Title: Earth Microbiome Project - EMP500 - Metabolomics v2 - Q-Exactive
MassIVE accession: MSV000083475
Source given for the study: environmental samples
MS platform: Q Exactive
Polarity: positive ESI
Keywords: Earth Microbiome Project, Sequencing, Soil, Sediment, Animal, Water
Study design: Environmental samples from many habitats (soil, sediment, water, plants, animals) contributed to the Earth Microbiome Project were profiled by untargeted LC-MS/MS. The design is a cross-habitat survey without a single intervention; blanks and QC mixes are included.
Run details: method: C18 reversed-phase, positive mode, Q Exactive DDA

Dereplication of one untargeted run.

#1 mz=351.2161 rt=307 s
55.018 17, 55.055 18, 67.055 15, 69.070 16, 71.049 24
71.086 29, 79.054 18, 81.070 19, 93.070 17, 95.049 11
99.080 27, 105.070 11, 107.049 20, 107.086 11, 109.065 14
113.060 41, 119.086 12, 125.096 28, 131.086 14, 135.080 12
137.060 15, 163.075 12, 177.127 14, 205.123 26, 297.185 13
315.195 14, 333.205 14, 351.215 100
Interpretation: Ion formula C20H31O5+; adduct and structure open.
Peak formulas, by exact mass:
  55.018: C3H3O+
  55.055: C4H7+
  67.055: C5H7+
  69.070: C5H9+
  71.049: C4H7O+
  71.086: C5H11+
  79.054: C6H7+
  81.070: C6H9+
  93.070: C7H9+
  95.049: C6H7O+
  99.080: C6H11O+
  105.070: C8H9+
  107.049: C7H7O+
  107.086: C8H11+
  109.065: C7H9O+
  113.060: C6H9O2+
  119.086: C9H11+
  125.096: C8H13O+
  131.086: C10H11+
  135.080: C9H11O+
  137.060: C8H9O2+
  163.075: C10H11O2+
  177.127: C12H17O+
  205.123: C13H17O2+
  297.185: C20H25O2+ (loss of 3 H2O)
  315.195: C20H27O3+ (loss of 2 H2O)
  333.205: C20H29O4+ (loss of H2O)
  351.215: C20H31O5+ precursor

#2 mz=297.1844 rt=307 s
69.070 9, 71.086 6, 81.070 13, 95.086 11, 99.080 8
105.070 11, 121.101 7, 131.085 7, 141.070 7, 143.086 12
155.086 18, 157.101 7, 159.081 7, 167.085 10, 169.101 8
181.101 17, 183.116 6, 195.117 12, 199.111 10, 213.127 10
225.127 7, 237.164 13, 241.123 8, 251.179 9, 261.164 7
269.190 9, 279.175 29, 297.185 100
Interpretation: Ion formula C20H25O2+; adduct and structure open. May be an in-source fragment.
Peak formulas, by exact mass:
  69.070: C5H9+
  71.086: C5H11+
  81.070: C6H9+
  95.086: C7H11+
  99.080: C6H11O+
  105.070: C8H9+
  121.101: C9H13+
  131.085: C10H11+
  141.070: C11H9+
  143.086: C11H11+
  155.086: C12H11+
  157.101: C12H13+
  159.081: C11H11O+
  167.085: C13H11+
  169.101: C13H13+
  181.101: C14H13+
  183.116: C14H15+
  195.117: C15H15+
  199.111: C14H15O+ (loss of C6H10O)
  213.127: C15H17O+ (loss of C5H8O)
  225.127: C16H17O+ (loss of C4H8O)
  237.164: C18H21+ (loss of C2H4O2)
  241.123: C16H17O2+ (loss of C4H8)
  251.179: C19H23+ (loss of CH2O2)
  261.164: C20H21+ (loss of 2 H2O)
  269.190: C19H25O+ (loss of CO)
  279.175: C20H23O+ (loss of H2O)
  297.185: C20H25O2+ precursor

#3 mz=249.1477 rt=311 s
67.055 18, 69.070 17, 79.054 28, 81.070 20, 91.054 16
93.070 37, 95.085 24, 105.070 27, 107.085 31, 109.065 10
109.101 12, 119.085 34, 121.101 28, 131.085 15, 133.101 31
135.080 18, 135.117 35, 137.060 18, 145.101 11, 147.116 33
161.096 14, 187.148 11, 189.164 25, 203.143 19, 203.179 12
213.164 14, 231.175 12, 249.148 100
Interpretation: Ion formula C15H21O3+; adduct and structure open.
Peak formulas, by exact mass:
  67.055: C5H7+
  69.070: C5H9+
  79.054: C6H7+
  81.070: C6H9+
  91.054: C7H7+
  93.070: C7H9+
  95.085: C7H11+
  105.070: C8H9+
  107.085: C8H11+
  109.065: C7H9O+
  109.101: C8H13+
  119.085: C9H11+
  121.101: C9H13+
  131.085: C10H11+
  133.101: C10H13+
  135.080: C9H11O+
  135.117: C10H15+
  137.060: C8H9O2+
  145.101: C11H13+
  147.116: C11H15+
  161.096: C11H13O+ (loss of C4H8O2)
  187.148: C14H19+ (loss of CH2O3)
  203.143: C14H19O+ (loss of CH2O2)
  249.148: C15H21O3+ precursor

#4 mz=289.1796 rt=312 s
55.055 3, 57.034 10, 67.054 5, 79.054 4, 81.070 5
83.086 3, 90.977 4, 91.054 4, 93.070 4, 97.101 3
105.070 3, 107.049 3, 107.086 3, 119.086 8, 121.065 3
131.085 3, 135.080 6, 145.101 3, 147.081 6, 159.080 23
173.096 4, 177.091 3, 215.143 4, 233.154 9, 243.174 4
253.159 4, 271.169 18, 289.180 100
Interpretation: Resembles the [M+H-H2O]+ spectrum of FA 18:4;O (m/z 275.2006); the precursor differs by +O -H2. Ion formula C18H25O3+. The scaffold is a hypothesis.
Peak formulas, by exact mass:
  55.055: C4H7+
  57.034: C3H5O+
  67.054: C5H7+
  79.054: C6H7+
  81.070: C6H9+
  83.086: C6H11+
  91.054: C7H7+
  93.070: C7H9+
  97.101: C7H13+
  105.070: C8H9+
  107.049: C7H7O+
  107.086: C8H11+
  119.086: C9H11+
  121.065: C8H9O+
  131.085: C10H11+
  135.080: C9H11O+
  145.101: C11H13+
  147.081: C10H11O+
  159.080: C11H11O+
  173.096: C12H13O+
  177.091: C11H13O2+
  233.154: C15H21O2+ (loss of C3H4O)
  243.174: C17H23O+ (loss of CH2O2)
  271.169: C18H23O2+ (loss of H2O)
  289.180: C18H25O3+ precursor

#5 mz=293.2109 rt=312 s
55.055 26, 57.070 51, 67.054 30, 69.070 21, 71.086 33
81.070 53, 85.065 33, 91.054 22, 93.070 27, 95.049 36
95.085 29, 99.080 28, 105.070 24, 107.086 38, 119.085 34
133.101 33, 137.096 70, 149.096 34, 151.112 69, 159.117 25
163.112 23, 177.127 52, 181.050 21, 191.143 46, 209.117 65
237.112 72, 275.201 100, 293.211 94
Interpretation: Ion formula C18H29O3+; adduct and structure open.
Peak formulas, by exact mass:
  55.055: C4H7+
  57.070: C4H9+
  67.054: C5H7+
  69.070: C5H9+
  71.086: C5H11+
  81.070: C6H9+
  85.065: C5H9O+
  91.054: C7H7+
  93.070: C7H9+
  95.049: C6H7O+
  95.085: C7H11+
  99.080: C6H11O+
  105.070: C8H9+
  107.086: C8H11+
  119.085: C9H11+
  133.101: C10H13+
  137.096: C9H13O+
  149.096: C10H13O+
  151.112: C10H15O+
  159.117: C12H15+
  163.112: C11H15O+
  177.127: C12H17O+
  191.143: C13H19O+
  209.117: C12H17O3+ (loss of C6H12)
  275.201: C18H27O2+ (loss of H2O)
  293.211: C18H29O3+ precursor

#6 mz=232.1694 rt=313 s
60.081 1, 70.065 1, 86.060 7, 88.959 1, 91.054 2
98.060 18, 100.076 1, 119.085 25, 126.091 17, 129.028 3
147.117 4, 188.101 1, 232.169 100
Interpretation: Ion formula C15H22NO+; adduct and structure open. Likely class: Benzene and substituted derivatives.
Peak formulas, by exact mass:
  70.065: C4H8N+
  86.060: C4H8NO+
  91.054: C7H7+
  98.060: C5H8NO+
  100.076: C5H10NO+
  119.085: C9H11+
  126.091: C7H12NO+
  147.117: C11H15+ (loss of C4H7NO)
  232.169: C15H22NO+ precursor

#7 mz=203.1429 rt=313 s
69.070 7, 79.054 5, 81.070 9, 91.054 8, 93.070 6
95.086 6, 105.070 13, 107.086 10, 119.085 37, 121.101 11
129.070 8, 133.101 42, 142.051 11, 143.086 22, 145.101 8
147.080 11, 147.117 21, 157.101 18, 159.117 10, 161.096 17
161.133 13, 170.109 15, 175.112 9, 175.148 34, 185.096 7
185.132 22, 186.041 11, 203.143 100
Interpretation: Ion formula C14H19O+; adduct and structure open.
Peak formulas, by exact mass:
  69.070: C5H9+
  79.054: C6H7+
  81.070: C6H9+
  91.054: C7H7+
  93.070: C7H9+
  95.086: C7H11+
  105.070: C8H9+ (loss of C6H10O)
  107.086: C8H11+ (loss of C6H8O)
  119.085: C9H11+ (loss of C5H8O)
  121.101: C9H13+ (loss of C5H6O)
  129.070: C10H9+ (loss of C4H10O)
  133.101: C10H13+ (loss of C4H6O)
  143.086: C11H11+ (loss of C3H8O)
  145.101: C11H13+ (loss of C3H6O)
  147.080: C10H11O+ (loss of C4H8)
  147.117: C11H15+ (loss of C3H4O)
  157.101: C12H13+ (loss of C2H6O)
  159.117: C12H15+ (loss of C2H4O)
  161.096: C11H13O+ (loss of C3H6)
  161.133: C12H17+ (loss of C2H2O)
  170.109: C13H14+•
  175.112: C12H15O+ (loss of C2H4)
  175.148: C13H19+ (loss of CO)
  185.132: C14H17+ (loss of H2O)
  203.143: C14H19O+ precursor

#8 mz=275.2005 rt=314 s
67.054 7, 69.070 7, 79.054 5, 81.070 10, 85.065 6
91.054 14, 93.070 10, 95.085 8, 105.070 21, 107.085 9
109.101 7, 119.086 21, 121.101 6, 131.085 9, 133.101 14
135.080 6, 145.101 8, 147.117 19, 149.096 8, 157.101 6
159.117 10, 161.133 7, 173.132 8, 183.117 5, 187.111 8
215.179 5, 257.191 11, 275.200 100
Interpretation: Ion formula C18H27O2+; adduct and structure open. Likely class: Fatty Acyls.
Peak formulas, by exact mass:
  67.054: C5H7+
  69.070: C5H9+
  79.054: C6H7+
  81.070: C6H9+
  85.065: C5H9O+
  91.054: C7H7+
  93.070: C7H9+
  95.085: C7H11+
  105.070: C8H9+
  107.085: C8H11+
  109.101: C8H13+
  119.086: C9H11+
  121.101: C9H13+
  131.085: C10H11+
  133.101: C10H13+
  135.080: C9H11O+
  145.101: C11H13+
  147.117: C11H15+
  149.096: C10H13O+
  157.101: C12H13+
  159.117: C12H15+
  161.133: C12H17+
  173.132: C13H17+
  187.111: C13H15O+ (loss of C5H12O)
  215.179: C16H23+ (loss of C2H4O2)
  257.191: C18H25O+ (loss of H2O)
  275.200: C18H27O2+ precursor

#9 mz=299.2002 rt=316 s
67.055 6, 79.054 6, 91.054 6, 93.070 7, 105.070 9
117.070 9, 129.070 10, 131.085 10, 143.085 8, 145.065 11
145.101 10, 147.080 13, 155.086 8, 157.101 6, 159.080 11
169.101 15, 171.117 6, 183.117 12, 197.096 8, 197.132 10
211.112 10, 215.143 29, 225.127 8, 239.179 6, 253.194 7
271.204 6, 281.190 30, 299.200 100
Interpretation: Ion formula C20H27O2+; adduct and structure open.
Peak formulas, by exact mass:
  67.055: C5H7+
  79.054: C6H7+
  91.054: C7H7+
  93.070: C7H9+
  105.070: C8H9+
  117.070: C9H9+
  129.070: C10H9+
  131.085: C10H11+
  143.085: C11H11+
  145.065: C10H9O+
  145.101: C11H13+
  147.080: C10H11O+
  155.086: C12H11+
  157.101: C12H13+
  159.080: C11H11O+
  169.101: C13H13+
  171.117: C13H15+
  183.117: C14H15+
  197.096: C14H13O+
  197.132: C15H17+
  211.112: C15H15O+ (loss of C5H12O)
  215.143: C15H19O+ (loss of C5H8O)
  225.127: C16H17O+ (loss of C4H10O)
  239.179: C18H23+ (loss of C2H4O2)
  253.194: C19H25+ (loss of CH2O2)
  281.190: C20H25O+ (loss of H2O)
  299.200: C20H27O2+ precursor

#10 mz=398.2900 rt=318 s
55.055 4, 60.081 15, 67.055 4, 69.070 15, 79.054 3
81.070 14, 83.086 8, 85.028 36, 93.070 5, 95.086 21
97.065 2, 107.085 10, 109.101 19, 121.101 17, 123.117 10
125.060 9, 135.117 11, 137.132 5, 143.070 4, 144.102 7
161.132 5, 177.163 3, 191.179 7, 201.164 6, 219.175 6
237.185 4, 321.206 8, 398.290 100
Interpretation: [M+H]+ of CAR 15:2;O, C22H39NO5 (rule-based lipid annotation).
Peak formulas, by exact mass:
  55.055: C4H7+
  60.081: C3H10N+
  67.055: C5H7+
  69.070: C5H9+
  79.054: C6H7+
  81.070: C6H9+
  83.086: C6H11+
  85.028: C4H5O2+
  93.070: C7H9+
  95.086: C7H11+
  97.065: C6H9O+
  107.085: C8H11+
  109.101: C8H13+
  121.101: C9H13+
  123.117: C9H15+
  125.060: C7H9O2+
  135.117: C10H15+
  137.132: C10H17+
  143.070: C7H11O3+
  144.102: C7H14NO2+
  161.132: C12H17+
  177.163: C13H21+
  191.179: C14H23+
  201.164: C15H21+
  219.175: C15H23O+
  237.185: C15H25O2+
  321.206: C19H29O4+ (loss of C3H11NO)
  398.290: C22H40NO5+ precursor

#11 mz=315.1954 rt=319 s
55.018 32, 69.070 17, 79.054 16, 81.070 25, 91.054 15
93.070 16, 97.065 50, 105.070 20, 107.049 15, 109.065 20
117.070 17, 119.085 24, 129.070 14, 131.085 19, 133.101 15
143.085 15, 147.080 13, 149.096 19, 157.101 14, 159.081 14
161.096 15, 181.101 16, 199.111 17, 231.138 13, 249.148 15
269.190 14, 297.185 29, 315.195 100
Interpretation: Ion formula C20H27O3+; adduct and structure open.
Peak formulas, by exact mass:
  55.018: C3H3O+
  69.070: C5H9+
  79.054: C6H7+
  81.070: C6H9+
  91.054: C7H7+
  93.070: C7H9+
  97.065: C6H9O+
  105.070: C8H9+
  107.049: C7H7O+
  109.065: C7H9O+
  117.070: C9H9+
  119.085: C9H11+
  129.070: C10H9+
  131.085: C10H11+
  133.101: C10H13+
  143.085: C11H11+
  147.080: C10H11O+
  149.096: C10H13O+
  157.101: C12H13+
  159.081: C11H11O+
  161.096: C11H13O+
  181.101: C14H13+
  199.111: C14H15O+
  231.138: C15H19O2+ (loss of C5H8O)
  249.148: C15H21O3+ (loss of C5H6)
  269.190: C19H25O+ (loss of CH2O2)
  297.185: C20H25O2+ (loss of H2O)
  315.195: C20H27O3+ precursor

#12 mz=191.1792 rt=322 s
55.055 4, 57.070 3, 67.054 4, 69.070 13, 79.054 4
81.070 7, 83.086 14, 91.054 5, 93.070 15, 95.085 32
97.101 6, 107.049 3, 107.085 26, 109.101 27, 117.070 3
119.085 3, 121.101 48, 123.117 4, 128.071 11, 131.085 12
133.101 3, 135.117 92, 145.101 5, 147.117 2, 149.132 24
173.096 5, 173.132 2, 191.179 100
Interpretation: Ion formula C14H23+; adduct and structure open.
Peak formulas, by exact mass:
  55.055: C4H7+
  69.070: C5H9+
  79.054: C6H7+
  81.070: C6H9+
  83.086: C6H11+
  91.054: C7H7+
  93.070: C7H9+ (loss of C7H14)
  95.085: C7H11+ (loss of C7H12)
  97.101: C7H13+ (loss of C7H10)
  107.085: C8H11+ (loss of C6H12)
  109.101: C8H13+ (loss of C6H10)
  121.101: C9H13+ (loss of C5H10)
  123.117: C9H15+ (loss of C5H8)
  135.117: C10H15+ (loss of C4H8)
  149.132: C11H17+ (loss of C3H6)
  191.179: C14H23+ precursor

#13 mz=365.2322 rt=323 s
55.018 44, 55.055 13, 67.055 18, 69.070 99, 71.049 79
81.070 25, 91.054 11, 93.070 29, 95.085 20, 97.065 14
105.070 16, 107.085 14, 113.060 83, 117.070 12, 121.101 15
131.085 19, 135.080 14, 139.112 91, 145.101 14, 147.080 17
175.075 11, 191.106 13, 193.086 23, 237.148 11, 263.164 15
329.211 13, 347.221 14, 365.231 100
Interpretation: Ion formula C21H33O5+; adduct and structure open.
Peak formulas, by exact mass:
  55.018: C3H3O+
  55.055: C4H7+
  67.055: C5H7+
  69.070: C5H9+
  71.049: C4H7O+
  81.070: C6H9+
  91.054: C7H7+
  93.070: C7H9+
  95.085: C7H11+
  97.065: C6H9O+
  105.070: C8H9+
  107.085: C8H11+
  113.060: C6H9O2+
  117.070: C9H9+
  121.101: C9H13+
  131.085: C10H11+
  135.080: C9H11O+
  139.112: C9H15O+
  145.101: C11H13+
  147.080: C10H11O+
  175.075: C11H11O2+
  191.106: C12H15O2+
  193.086: C11H13O3+
  237.148: C14H21O3+
  263.164: C16H23O3+
  329.211: C21H29O3+ (loss of 2 H2O)
  347.221: C21H31O4+ (loss of H2O)
  365.231: C21H33O5+ precursor

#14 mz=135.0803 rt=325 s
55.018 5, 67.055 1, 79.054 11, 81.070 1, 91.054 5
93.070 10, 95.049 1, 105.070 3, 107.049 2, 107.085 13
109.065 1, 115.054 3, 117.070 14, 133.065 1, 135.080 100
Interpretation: Ion formula C9H11O+; adduct and structure open.
Peak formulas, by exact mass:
  55.018: C3H3O+ (loss of C6H8)
  67.055: C5H7+ (loss of C4H4O)
  79.054: C6H7+ (loss of C3H4O)
  81.070: C6H9+ (loss of C3H2O)
  91.054: C7H7+ (loss of C2H4O)
  93.070: C7H9+ (loss of C2H2O)
  95.049: C6H7O+ (loss of C3H4)
  105.070: C8H9+ (loss of CH2O)
  107.049: C7H7O+ (loss of C2H4)
  107.085: C8H11+ (loss of CO)
  109.065: C7H9O+ (loss of C2H2)
  117.070: C9H9+ (loss of H2O)
  135.080: C9H11O+ precursor

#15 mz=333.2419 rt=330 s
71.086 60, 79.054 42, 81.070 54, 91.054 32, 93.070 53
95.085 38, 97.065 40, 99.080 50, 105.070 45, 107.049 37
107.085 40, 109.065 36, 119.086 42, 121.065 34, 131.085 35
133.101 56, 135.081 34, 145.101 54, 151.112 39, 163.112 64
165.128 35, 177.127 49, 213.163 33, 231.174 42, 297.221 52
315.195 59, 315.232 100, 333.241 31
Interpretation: Ion formula C21H33O3+; adduct and structure open.
Chance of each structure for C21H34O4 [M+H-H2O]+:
  11-deoxy-11-methylene Prostaglandin D2, C=C1CC(O)C(CC=CCCCC(=O)O)C1C=CC(O)CCCCC (6%)
  carbocyclic thromboxane A2, CCCCCC(O)C=CC1OC2CC(C2)C1CC=CCCCC(=O)O (5%)
  8-[2-oxo-5-[(E)-3-oxooct-1-enyl]cyclopentyl]octanoic acid, CCCCCC(=O)C=CC1CCC(=O)C1CCCCCCCC(=O)O (3%)
  something else (86%)
Peak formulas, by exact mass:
  71.086: C5H11+
  79.054: C6H7+
  81.070: C6H9+
  91.054: C7H7+
  93.070: C7H9+
  95.085: C7H11+
  97.065: C6H9O+
  99.080: C6H11O+
  105.070: C8H9+
  107.049: C7H7O+
  107.085: C8H11+
  109.065: C7H9O+
  119.086: C9H11+
  121.065: C8H9O+
  131.085: C10H11+
  133.101: C10H13+
  135.081: C9H11O+
  145.101: C11H13+
  151.112: C10H15O+
  163.112: C11H15O+
  165.128: C11H17O+
  177.127: C12H17O+
  213.163: C16H21+
  231.174: C16H23O+
  297.221: C21H29O+ (loss of 2 H2O)
  315.232: C21H31O2+ (loss of H2O)
  333.241: C21H33O3+ precursor

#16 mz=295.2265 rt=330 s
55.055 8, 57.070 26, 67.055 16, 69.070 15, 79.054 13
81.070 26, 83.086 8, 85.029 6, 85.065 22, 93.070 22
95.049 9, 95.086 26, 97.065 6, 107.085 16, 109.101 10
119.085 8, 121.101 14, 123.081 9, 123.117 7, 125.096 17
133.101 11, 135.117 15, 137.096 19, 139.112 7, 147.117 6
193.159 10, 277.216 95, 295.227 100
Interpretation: Ion formula C18H31O3+; adduct and structure open.
Peak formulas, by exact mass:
  55.055: C4H7+
  57.070: C4H9+
  67.055: C5H7+
  69.070: C5H9+
  79.054: C6H7+
  81.070: C6H9+
  83.086: C6H11+
  85.029: C4H5O2+
  85.065: C5H9O+
  93.070: C7H9+
  95.049: C6H7O+
  95.086: C7H11+
  97.065: C6H9O+
  107.085: C8H11+
  109.101: C8H13+
  119.085: C9H11+
  121.101: C9H13+
  123.081: C8H11O+
  123.117: C9H15+
  125.096: C8H13O+
  133.101: C10H13+
  135.117: C10H15+
  137.096: C9H13O+
  139.112: C9H15O+
  147.117: C11H15+
  193.159: C13H21O+
  277.216: C18H29O2+ (loss of H2O)
  295.227: C18H31O3+ precursor

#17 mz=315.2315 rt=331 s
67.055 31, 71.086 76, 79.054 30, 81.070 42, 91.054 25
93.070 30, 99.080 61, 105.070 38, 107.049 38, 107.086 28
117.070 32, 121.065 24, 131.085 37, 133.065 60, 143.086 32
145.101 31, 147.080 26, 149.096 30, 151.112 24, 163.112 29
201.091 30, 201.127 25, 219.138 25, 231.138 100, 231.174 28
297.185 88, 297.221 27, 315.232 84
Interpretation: Ion formula C21H31O2+; adduct and structure open.
Peak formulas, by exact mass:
  67.055: C5H7+
  71.086: C5H11+
  79.054: C6H7+
  81.070: C6H9+
  91.054: C7H7+
  93.070: C7H9+
  99.080: C6H11O+
  105.070: C8H9+
  107.049: C7H7O+
  107.086: C8H11+
  117.070: C9H9+
  121.065: C8H9O+
  131.085: C10H11+
  133.065: C9H9O+
  143.086: C11H11+
  145.101: C11H13+
  147.080: C10H11O+
  149.096: C10H13O+
  151.112: C10H15O+
  163.112: C11H15O+
  201.091: C13H13O2+
  201.127: C14H17O+
  219.138: C14H19O2+ (loss of C7H12)
  231.138: C15H19O2+ (loss of C6H12)
  231.174: C16H23O+ (loss of C5H8O)
  297.221: C21H29O+ (loss of H2O)
  315.232: C21H31O2+ precursor

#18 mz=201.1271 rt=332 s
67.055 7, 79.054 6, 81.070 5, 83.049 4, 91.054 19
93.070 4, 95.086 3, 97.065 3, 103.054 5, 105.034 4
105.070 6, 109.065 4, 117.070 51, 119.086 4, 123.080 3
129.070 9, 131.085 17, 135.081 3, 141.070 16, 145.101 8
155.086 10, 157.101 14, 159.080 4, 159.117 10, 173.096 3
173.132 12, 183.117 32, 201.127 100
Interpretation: Ion formula C14H17O+; adduct and structure open.
Peak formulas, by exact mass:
  67.055: C5H7+
  79.054: C6H7+
  81.070: C6H9+
  83.049: C5H7O+
  91.054: C7H7+
  93.070: C7H9+
  95.086: C7H11+
  97.065: C6H9O+
  103.054: C8H7+ (loss of C6H10O)
  105.034: C7H5O+ (loss of C7H12)
  105.070: C8H9+ (loss of C6H8O)
  109.065: C7H9O+ (loss of C7H8)
  117.070: C9H9+ (loss of C5H8O)
  119.086: C9H11+ (loss of C5H6O)
  123.080: C8H11O+ (loss of C6H6)
  129.070: C10H9+ (loss of C4H8O)
  131.085: C10H11+ (loss of C4H6O)
  135.081: C9H11O+ (loss of C5H6)
  141.070: C11H9+ (loss of C3H8O)
  145.101: C11H13+ (loss of C3H4O)
  155.086: C12H11+ (loss of C2H6O)
  157.101: C12H13+ (loss of C2H4O)
  159.080: C11H11O+ (loss of C3H6)
  159.117: C12H15+ (loss of C2H2O)
  173.096: C12H13O+ (loss of C2H4)
  173.132: C13H17+ (loss of CO)
  183.117: C14H15+ (loss of H2O)
  201.127: C14H17O+ precursor

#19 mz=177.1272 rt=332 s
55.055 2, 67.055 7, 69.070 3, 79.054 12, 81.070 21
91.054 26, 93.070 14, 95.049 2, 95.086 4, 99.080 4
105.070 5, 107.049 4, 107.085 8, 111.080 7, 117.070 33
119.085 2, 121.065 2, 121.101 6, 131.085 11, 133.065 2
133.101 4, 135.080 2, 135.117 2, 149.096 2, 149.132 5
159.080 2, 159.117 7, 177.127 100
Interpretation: Ion formula C12H17O+; adduct and structure open.
Peak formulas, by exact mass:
  55.055: C4H7+
  67.055: C5H7+
  69.070: C5H9+
  79.054: C6H7+ (loss of C6H10O)
  81.070: C6H9+ (loss of C6H8O)
  91.054: C7H7+ (loss of C5H10O)
  93.070: C7H9+ (loss of C5H8O)
  95.049: C6H7O+ (loss of C6H10)
  95.086: C7H11+ (loss of C5H6O)
  99.080: C6H11O+ (loss of C6H6)
  105.070: C8H9+ (loss of C4H8O)
  107.049: C7H7O+ (loss of C5H10)
  107.085: C8H11+ (loss of C4H6O)
  111.080: C7H11O+ (loss of C5H6)
  117.070: C9H9+ (loss of C3H8O)
  119.085: C9H11+ (loss of C3H6O)
  121.065: C8H9O+ (loss of C4H8)
  121.101: C9H13+ (loss of C3H4O)
  131.085: C10H11+ (loss of C2H6O)
  133.065: C9H9O+ (loss of C3H8)
  133.101: C10H13+ (loss of C2H4O)
  135.080: C9H11O+ (loss of C3H6)
  135.117: C10H15+ (loss of C2H2O)
  149.096: C10H13O+ (loss of C2H4)
  149.132: C11H17+ (loss of CO)
  159.117: C12H15+ (loss of H2O)
  177.127: C12H17O+ precursor

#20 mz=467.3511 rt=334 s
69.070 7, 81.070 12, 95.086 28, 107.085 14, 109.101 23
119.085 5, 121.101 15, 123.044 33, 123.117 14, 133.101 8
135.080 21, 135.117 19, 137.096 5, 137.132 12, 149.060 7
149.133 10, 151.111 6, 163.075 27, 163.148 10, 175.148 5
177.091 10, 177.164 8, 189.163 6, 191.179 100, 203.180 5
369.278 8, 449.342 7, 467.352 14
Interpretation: Ion formula probably C31H47O3+.
Chance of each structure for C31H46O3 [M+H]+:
  CC(=CCC1=CC(=O)C=CC1=O)CCCC(C)C(O)CC1C(C)=CCC2C(C)(C)CCCC12C (13%)
  CC1=CCC2C(C)(C)CCCC2(C)C1CC(O)C(C)CCCC1(C)C=Cc2cc(O)ccc2O1 (5%)
  something else (82%)
Peak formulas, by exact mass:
  69.070: C5H9+
  81.070: C6H9+
  95.086: C7H11+
  107.085: C8H11+
  109.101: C8H13+
  119.085: C9H11+
  121.101: C9H13+
  123.044: C7H7O2+
  123.117: C9H15+
  133.101: C10H13+
  135.080: C9H11O+
  135.117: C10H15+
  137.096: C9H13O+
  137.132: C10H17+
  149.060: C9H9O2+
  149.133: C11H17+
  151.111: C10H15O+
  163.075: C10H11O2+
  163.148: C12H19+
  175.148: C13H19+
  177.091: C11H13O2+
  177.164: C13H21+
  189.163: C14H21+
  191.179: C14H23+
  203.180: C15H23+
  369.278: C25H37O2+ (loss of C6H10O)
  449.342: C31H45O2+ (loss of H2O)
  467.352: C31H47O3+ precursor

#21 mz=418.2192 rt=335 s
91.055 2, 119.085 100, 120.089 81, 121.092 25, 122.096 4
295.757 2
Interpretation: Unassigned.

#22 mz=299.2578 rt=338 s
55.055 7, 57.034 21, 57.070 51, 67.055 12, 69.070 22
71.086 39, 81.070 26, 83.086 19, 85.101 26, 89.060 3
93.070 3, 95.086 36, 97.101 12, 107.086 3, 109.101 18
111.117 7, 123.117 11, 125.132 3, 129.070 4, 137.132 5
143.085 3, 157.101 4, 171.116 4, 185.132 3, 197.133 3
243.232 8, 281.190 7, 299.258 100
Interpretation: Ion formula C18H35O3+; adduct and structure open.
Peak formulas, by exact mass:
  55.055: C4H7+
  57.034: C3H5O+
  57.070: C4H9+
  67.055: C5H7+
  69.070: C5H9+
  71.086: C5H11+
  81.070: C6H9+
  83.086: C6H11+
  85.101: C6H13+
  93.070: C7H9+
  95.086: C7H11+
  97.101: C7H13+
  107.086: C8H11+
  109.101: C8H13+
  111.117: C8H15+
  123.117: C9H15+
  125.132: C9H17+
  137.132: C10H17+
  243.232: C15H31O2+ (loss of C3H4O)
  299.258: C18H35O3+ precursor
